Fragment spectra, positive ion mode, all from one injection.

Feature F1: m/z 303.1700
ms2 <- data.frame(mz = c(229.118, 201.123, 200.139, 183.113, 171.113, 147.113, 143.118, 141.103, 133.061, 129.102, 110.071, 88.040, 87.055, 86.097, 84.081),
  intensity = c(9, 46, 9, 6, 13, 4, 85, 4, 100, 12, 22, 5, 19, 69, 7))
Formula C17H22N2O3 ([M+H]+), rings plus double bonds: 8. No structure assigned. Eluted at 31 s.
Peak assignments: 84.081 C5H10N+ | 86.097 C5H12N+ | 87.055 C3H7N2O+ | 88.040 C3H6NO2+ | 129.102 C6H13N2O+ | 133.061 C4H9N2O3+ | 141.103 C7H13N2O+ | 143.118 C7H15N2O+ | 147.113 C6H15N2O2+ | 171.113 C8H15N2O2+ | 183.113 C9H15N2O2+ | 201.123 C9H17N2O3+

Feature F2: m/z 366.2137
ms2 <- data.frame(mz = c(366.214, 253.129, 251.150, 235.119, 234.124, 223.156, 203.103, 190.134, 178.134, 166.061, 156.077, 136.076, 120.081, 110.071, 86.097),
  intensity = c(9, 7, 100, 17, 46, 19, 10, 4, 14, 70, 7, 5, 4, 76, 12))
Ion C17H28N5O4+, likely [M+H]+ of C17H27N5O4; structure open. Eluted at 31 s.
Peak assignments: 86.097 C5H12N+ | 110.071 C5H8N3+ | 120.081 C8H10N+ | 136.076 C8H10NO+ | 156.077 C6H10N3O2+ | 166.061 C7H8N3O2+ | 178.134 C10H16N3+ | 190.134 C11H16N3+ | 203.103 C8H15N2O4+ | 223.156 C11H19N4O+ | 234.124 C12H16N3O2+ | 235.119 C11H15N4O2+ | 251.150 C12H19N4O2+ | 253.129 C11H17N4O3+ | 366.214 C17H28N5O4+ precursor
Chance of each structure for C17H27N5O4 [M+H]+: CC(C)CC(N)C(=O)NC(Cc1cnc[nH]1)C(=O)N1CCCC1C(=O)O 47% | CCC(C)C(N)C(=O)NC(Cc1cnc[nH]1)C(=O)N1CCCC1C(=O)O 11% | something else 42%

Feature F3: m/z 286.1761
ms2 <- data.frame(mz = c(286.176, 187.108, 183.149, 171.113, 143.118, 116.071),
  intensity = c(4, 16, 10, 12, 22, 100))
Ion C13H24N3O4+, likely [M+H]+ of C13H23N3O4; structure open. Eluted at 32 s.
Peak assignments: 116.071 C5H10NO2+ | 143.118 C7H15N2O+ | 171.113 C8H15N2O2+ | 183.149 C10H19N2O+ | 187.108 C8H15N2O3+ | 286.176 C13H24N3O4+ precursor
Chance of each structure for C13H23N3O4 [M+H]+: Gly-Leu-Pro, CC(C)CC(NC(=O)CN)C(=O)N1CCCC1C(=O)O 14% | Ala-Val-Pro, CC(N)C(=O)NC(C(=O)N1CCCC1C(=O)O)C(C)C 9% | Gly-Ile-Pro, CCC(C)C(NC(=O)CN)C(=O)N1CCCC1C(=O)O 6% | CC(C)CC(N)C(=O)NCC(=O)N1CCCC1C(=O)O 6% | Val-Ala-Pro, CC(NC(=O)C(N)C(C)C)C(=O)N1CCCC1C(=O)O 3% | something else 62%

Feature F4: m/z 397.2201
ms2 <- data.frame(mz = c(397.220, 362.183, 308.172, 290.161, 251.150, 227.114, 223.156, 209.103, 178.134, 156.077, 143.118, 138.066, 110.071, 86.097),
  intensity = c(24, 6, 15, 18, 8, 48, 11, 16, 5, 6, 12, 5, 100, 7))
Ion C17H29N6O5+, likely [M+H]+ of C17H28N6O5; structure open. Class: Polypeptides. Eluted at 32 s.
Peak assignments: 86.097 C5H12N+ | 110.071 C5H8N3+ | 138.066 C6H8N3O+ | 143.118 C7H15N2O+ | 156.077 C6H10N3O2+ | 178.134 C10H16N3+ | 209.103 C9H13N4O2+ | 223.156 C11H19N4O+ | 227.114 C9H15N4O3+ | 251.150 C12H19N4O2+ | 290.161 C14H20N5O2+ | 308.172 C14H22N5O3+ | 362.183 C17H24N5O4+ | 397.220 C17H29N6O5+ precursor
Chance of each structure for C17H28N6O5 [M+H]+: CC(C)CC(NC(=O)CN)C(=O)NC(Cc1cnc[nH]1)C(=O)NC(C)C(=O)O (in silico) 12% | CCC(C)C(NC(=O)CN)C(=O)NC(Cc1cnc[nH]1)C(=O)NC(C)C(=O)O (in silico) 10% | something else 78%

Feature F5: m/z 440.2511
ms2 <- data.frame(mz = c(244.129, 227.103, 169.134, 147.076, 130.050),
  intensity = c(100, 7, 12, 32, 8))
Ion C20H34N5O6+, likely [M+H]+ of C20H33N5O6; structure open. Class: Polypeptides. Eluted at 33 s.
Peak assignments: 130.050 C5H8NO3+ | 147.076 C5H11N2O3+ | 169.134 C9H17N2O+ | 227.103 C10H15N2O4+ | 244.129 C10H18N3O4+
Chance of each structure for C20H33N5O6 [M+H]+: CC(C)C(NC(=O)C1CCCN1)C(=O)N1CCCC1C(=O)NC(CCC(N)=O)C(=O)O (in silico) 24% | something else 76%

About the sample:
The study covers: Pseudomonas, Bacillus
Instrument: Q Exactive
Time: 72 hours
Title: Pseud Bac timecourse
Accession: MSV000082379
